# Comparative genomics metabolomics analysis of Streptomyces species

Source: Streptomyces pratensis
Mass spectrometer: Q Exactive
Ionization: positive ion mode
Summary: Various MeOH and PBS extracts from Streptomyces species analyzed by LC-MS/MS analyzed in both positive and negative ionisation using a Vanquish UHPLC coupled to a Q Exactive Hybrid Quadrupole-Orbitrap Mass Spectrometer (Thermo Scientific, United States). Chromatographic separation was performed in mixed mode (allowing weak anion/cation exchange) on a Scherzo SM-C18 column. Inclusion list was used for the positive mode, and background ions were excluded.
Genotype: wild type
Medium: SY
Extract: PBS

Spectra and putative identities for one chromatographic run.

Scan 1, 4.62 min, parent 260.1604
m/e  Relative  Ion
84.0449  3
84.0817  4
86.0970  88  C5H12N+ (C6H10N2O4 lost)
88.0399  3
101.0714  100  C4H9N2O+ (C7H13NO3 lost)
129.0661  47  C5H9N2O2+ (C6H13NO2 lost)
132.1021  68  C6H14NO2+ (C5H8N2O2 lost)
203.1390  7  C9H19N2O3+ (C2H3NO lost)
Likely formula C11H21N3O4 ([M+H]+, ion C11H22N3O4+). Class: Carboxylic acids and derivatives. (p = 0.99)

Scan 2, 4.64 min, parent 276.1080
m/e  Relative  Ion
84.0450  12  C4H6NO+ (C7H12O6 lost)
86.0970  18  C5H12N+ (C6H6O7 lost)
96.0449  12  C5H6NO+ (C6H12O6 lost)
98.0605  7  C5H8NO+ (C6H10O6 lost)
117.0661  5
126.0552  22  C6H8NO2+ (C5H10O5 lost)
132.1021  11  C6H14NO2+ (C5H4O5 lost)
138.0551  100  C7H8NO2+ (C4H10O5 lost)
143.1179  6
144.0656  21  C6H10NO3+ (C5H8O4 lost)
145.0608  7
168.0656  15  C8H10NO3+ (C3H8O4 lost)
186.0761  11  C8H12NO4+ (C3H6O3 lost)
189.1232  8
The ion is C11H18NO7+. Class: Organooxygen compounds. (p = 1.00)

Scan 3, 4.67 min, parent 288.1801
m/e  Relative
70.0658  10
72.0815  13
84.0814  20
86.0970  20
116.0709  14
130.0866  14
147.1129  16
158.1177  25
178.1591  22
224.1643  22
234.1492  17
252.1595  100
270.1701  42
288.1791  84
No annotation.

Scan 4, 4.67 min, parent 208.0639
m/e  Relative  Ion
75.0269  3
86.0606  100  C4H8NO+ (C3H6O3S lost)
102.0376  9  C4H8NS+ (C3H6O4 lost)
103.0217  45  C4H7OS+ (C3H7NO3 lost)
118.0324  14  C4H8NOS+ (C3H6O3 lost)
120.0478  3
120.0811  10
120.9957  9  C3H5O3S+ (C4H9NO lost)
144.0478  3
149.0268  45  C5H9O3S+ (C2H5NO lost)
149.0594  4
162.0583  17  C6H12NO2S+ (CH2O2 lost)
166.0535  4  C5H12NO3S+ (C2H2O lost)
208.0634  6  precursor
Likely formula C7H13NO4S ([M+H]+, ion C7H14NO4S+). Class: Carboxylic acids and derivatives. (p = 1.00).
Possible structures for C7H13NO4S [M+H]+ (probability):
  CC(=O)NCCSCC(O)C(=O)O (in silico), p=0.17
  S-(2-Hydroxyethyl)-N-acetyl-cysteine, CC(=O)NC(CSCCO)C(=O)O, p=0.04
  none of these, p=0.79

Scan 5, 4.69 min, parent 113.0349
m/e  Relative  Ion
70.0294  30  C3H4NO+ (HNCO lost)
70.0658  1
71.0498  3
71.0691  1
85.0290  1
85.0654  7
95.0133  12
95.0243  3  C4H3N2O+ (H2O lost)
95.0496  10
96.0085  23  C4H2NO2+ (NH3 lost)
113.0349  100  precursor
Likely formula C4H4N2O2 ([M+H]+, ion C4H5N2O2+). (p = 0.99).
Possible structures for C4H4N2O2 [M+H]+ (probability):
  Uracil, O=c1cc[nH]c(=O)[nH]1, p=0.14
  none of these, p=0.86

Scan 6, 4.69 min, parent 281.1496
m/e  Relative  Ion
72.0815  100  C4H10N+
84.0814  5
91.0552  2  C7H7+ (C7H14N2O4 lost)
119.0493  3  C8H7O+ (C6H14N2O3 lost)
123.0444  3  C7H7O2+ (C7H14N2O2 lost)
136.0758  28  C8H10NO+ (C6H11NO3 lost)
163.0867  18
165.0549  9  C9H9O3+ (C5H12N2O lost)
182.0815  17  C9H12NO3+ (C5H9NO lost)
206.0924  5
221.0634  2
222.1237  7
264.1452  2
281.1497  4  precursor
Tentative: Val-Tyr (C14H20N2O4, [M+H]+), CC(C)C(N)C(=O)NC(Cc1ccc(O)cc1)C(=O)O, or a close isomer. (Carboxylic acids and derivatives)

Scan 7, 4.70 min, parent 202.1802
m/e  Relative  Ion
82.0657  5  C5H8N+ (C6H16O2 lost)
83.0861  9  C6H11+ (C5H13NO2 lost)
84.0450  14  C4H6NO+ (C7H18O lost)
87.0446  13  C4H7O2+ (C7H17N lost)
101.0601  6  C5H9O2+ (C6H15N lost)
102.0918  7  C5H12NO+ (C6H12O lost)
107.0859  6  C8H11+ (C3H13NO2 lost)
110.0604  6
125.0963  15  C8H13O+ (C3H11NO lost)
138.0550  7
143.1067  100  C8H15O2+ (C3H9N lost)
156.0655  4
184.0605  3
202.1802  36  precursor
The ion is C11H24NO2+. (p = 0.99)

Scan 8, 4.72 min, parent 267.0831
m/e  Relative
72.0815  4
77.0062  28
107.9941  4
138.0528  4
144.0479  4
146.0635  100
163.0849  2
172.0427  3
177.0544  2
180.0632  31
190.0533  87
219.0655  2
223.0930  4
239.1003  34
Unassigned.

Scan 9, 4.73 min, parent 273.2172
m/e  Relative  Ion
70.0659  4  C4H8N+
84.0814  100  C5H10N+ (C9H19NO3 lost)
114.0918  3
126.1280  3
130.0864  48  C6H12NO2+ (C8H17NO lost)
144.1384  34  C8H18NO+ (C6H11NO2 lost)
228.1967  3
273.2171  49  precursor
Likely formula C14H28N2O3 ([M+H]+, ion C14H29N2O3+). Class: Carboxylic acids and derivatives. (p = 0.96).
Possible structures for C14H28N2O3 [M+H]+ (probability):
  Lys-C8:0, CCCCCCCC(=O)NC(CCCCN)C(=O)O, p=0.30
  N(6)-(Octanoyl)lysine, CCCCCCCC(=O)NCCCCC(N)C(=O)O, p=0.11
  none of these, p=0.59

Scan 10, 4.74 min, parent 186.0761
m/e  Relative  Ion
84.0450  43  C4H6NO+ (C4H6O3 lost)
85.0290  57  C4H5O2+ (C4H7NO2 lost)
96.0450  17  C5H6NO+ (C3H6O3 lost)
97.0289  14  C5H5O2+ (C3H7NO2 lost)
98.0606  35  C5H8NO+ (C3H4O3 lost)
112.0761  44  C6H10NO+ (C2H2O3 lost)
114.0553  74  C5H8NO2+ (C3H4O2 lost)
126.0552  71  C6H8NO2+ (C2H4O2 lost)
130.0501  17  C5H8NO3+ (C3H4O lost)
138.0551  67  C7H8NO2+ (CH4O2 lost)
140.0707  100  C7H10NO2+ (CH2O2 lost)
144.0656  49  C6H10NO3+ (C2H2O lost)
168.0657  32  C8H10NO3+ (H2O lost)
186.0787  52  precursor
Level 3: related to the [M+H-H2O]+ ion of N-acetylglucosamine, CC(=O)NC1C(O)OC(CO)C(O)C1O, with -H2O (-18.0106 Da). (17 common, 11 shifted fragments) That gives C8H12NO4+. The link is tentative.

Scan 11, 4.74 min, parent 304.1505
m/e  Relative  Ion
70.0659  18  C4H8N+
74.0607  100  C3H8NO+
84.0450  11  C4H6NO+
86.0605  17  C4H8NO+
86.0969  15  C5H12N+
125.0712  67  C6H9N2O+ (C6H13NO5 lost)
173.0919  18  C7H13N2O3+ (C5H9NO3 lost)
181.1336  12  C10H17N2O+ (C2H5NO5 lost)
191.1028  43  C7H15N2O4+ (C5H7NO2 lost)
201.0874  12  C8H13N2O4+ (C4H9NO2 lost)
209.1285  57  C11H17N2O2+ (CH5NO4 lost)
240.1344  11  C11H18N3O3+ (CH2O2 + H2O lost)
244.1293  16  C10H18N3O4+ (C2H4O2 lost)
286.1402  36  C12H20N3O5+ (H2O lost)
Likely formula C12H21N3O6 ([M+H]+, ion C12H22N3O6+). (p = 0.97).
Possible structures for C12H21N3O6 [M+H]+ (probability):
  CC(=O)NC(C)C(=O)NC(C(=O)NC(C)C(=O)O)C(C)O (in silico), p=0.12
  none of these, p=0.88

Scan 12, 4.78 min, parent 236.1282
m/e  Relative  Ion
86.0970  3
103.0547  36  C8H7+ (C5H11NO3 lost)
131.0493  93  C9H7O+ (C4H11NO2 lost)
159.0442  55  C10H7O2+ (C3H11NO lost)
177.0548  100  C10H9O3+ (C3H9N lost)
236.1281  51  precursor
The ion is C13H18NO3+. (p = 1.00)

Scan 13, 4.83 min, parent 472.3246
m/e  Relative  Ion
70.0659  16  C4H8N+
86.0970  77  C5H12N+
112.0871  5  C5H10N3+
114.0666  11
115.0870  6  C5H11N2O+
116.0710  10  C5H10NO2+
130.0977  4  C5H12N3O+
157.1342  3  C8H17N2O+
158.0928  15  C6H12N3O2+
175.1191  28  C6H15N4O2+
199.1806  19  C11H23N2O+
227.1755  7  C12H23N2O2+
229.1293  9  C9H17N4O3+
472.3244  100  precursor
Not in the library, but it fragments like leucylleucylarginine (CC(C)CC(N)C(=O)NC(CC(C)C)C(=O)NC(CCCN=C(N)N)C(=O)O) offset by +71.0371 = +C3H5NO. (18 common, 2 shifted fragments) So [M+H]+ of C21H41N7O5. The link is tentative.

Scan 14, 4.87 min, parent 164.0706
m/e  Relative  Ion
96.0449  2
103.0217  2
103.0547  6  C8H7+ (CH3NO2 lost)
107.0497  2
108.0447  4
120.0811  100  C8H10N+ (CO2 lost)
131.0491  2
138.0549  3
The ion is C9H10NO2+. (p = 0.99)

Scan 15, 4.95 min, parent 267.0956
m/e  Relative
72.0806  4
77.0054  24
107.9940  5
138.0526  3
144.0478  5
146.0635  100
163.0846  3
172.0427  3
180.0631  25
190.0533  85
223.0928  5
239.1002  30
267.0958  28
No confident match or formula.

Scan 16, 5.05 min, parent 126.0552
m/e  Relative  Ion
80.0219  2
80.0502  8  C5H6N+ (CH2O2 lost)
81.0342  100  C5H5O+ (CH3NO lost)
83.0498  92  C5H7O+ (HNCO lost)
84.0450  24  C4H6NO+ (C2H2O lost)
84.0814  4
84.9603  14
96.0449  6  C5H6NO+ (CH2O lost)
98.0606  8  C5H8NO+ (CO lost)
102.9707  5
108.0448  7  C6H6NO+ (H2O lost)
109.0288  23  C6H5O2+ (NH3 lost)
120.9811  4
126.0552  77  precursor
The ion is C6H8NO2+. (p = 0.98)

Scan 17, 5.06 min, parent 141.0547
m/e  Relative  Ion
70.0658  8
71.0499  100  C4H7O+ (C3H2O2 lost)
79.0549  14  C6H7+ (CH2O3 lost)
81.0342  12  C5H5O+ (C2H4O2 lost)
81.0705  4
83.0498  6  C5H7O+ (C2H2O2 lost)
95.0497  61  C6H7O+ (CH2O2 lost)
95.0860  12
99.0445  4  C5H7O2+ (C2H2O lost)
113.0601  61  C6H9O2+ (CO lost)
113.0713  8
123.0444  20  C7H7O2+ (H2O lost)
123.0806  5
141.0547  32  precursor
The ion is C7H9O3+. (p = 0.99)

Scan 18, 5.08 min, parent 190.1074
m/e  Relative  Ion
84.0814  51  C5H10N+ (C3H6O4 lost)
85.0654  100  C5H9O+ (C3H7NO3 lost)
86.0606  22  C4H8NO+ (C4H8O3 lost)
102.0918  82  C5H12NO+ (C3H4O3 lost)
104.0711  7  C4H10NO2+ (C4H6O2 lost)
112.0761  6  C6H10NO+ (C2H6O3 lost)
120.0812  9
130.0864  30  C6H12NO2+ (C2H4O2 lost)
144.1020  88  C7H14NO2+ (CH2O2 lost)
148.0969  31  C6H14NO3+ (C2H2O lost)
154.0862  11  C8H12NO2+ (2 H2O lost)
166.9432  9
172.0971  20  C8H14NO3+ (H2O lost)
190.1074  8  precursor
The ion is C8H16NO4+. (p = 1.00)

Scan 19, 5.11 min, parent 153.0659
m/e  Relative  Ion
70.0658  17  C4H8N+ (C3HNO2 lost)
71.0499  84  C4H7O+ (C3H2N2O lost)
81.0341  100  C5H5O+ (C2H4N2O lost)
81.0705  14  C6H9+ (CN2O2 lost)
85.0291  11  C4H5O2+ (C3H4N2 lost)
95.0498  12  C6H7O+ (CH2N2O lost)
97.0653  12  C6H9O+ (CN2O lost)
99.0445  50  C5H7O2+ (C2H2N2 lost)
109.0288  51  C6H5O2+ (CH4N2 lost)
109.0652  19
127.0392  34
127.0869  16
137.0234  43
137.0710  15
The ion is C7H9N2O2+. (p = 0.99)

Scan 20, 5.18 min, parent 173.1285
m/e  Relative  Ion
72.0451  4  C3H6NO+ (C5H11NO lost)
72.0815  19  C4H10N+ (C4H7NO2 lost)
113.1077  4  C6H13N2+ (C2H4O2 lost)
114.0917  100  C6H12NO+ (*CCCCNC(C)=O)
131.1180  42  C6H15N2O+ (C2H2O lost)
149.9405  3
173.1285  9  precursor
N-(4-acetamidobutyl)acetamide, C8H16N2O2, [M+H]+, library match (level 2). SMILES CC(=O)NCCCCNC(C)=O. (Organic acids and derivatives / Carboxylic acids and derivatives)
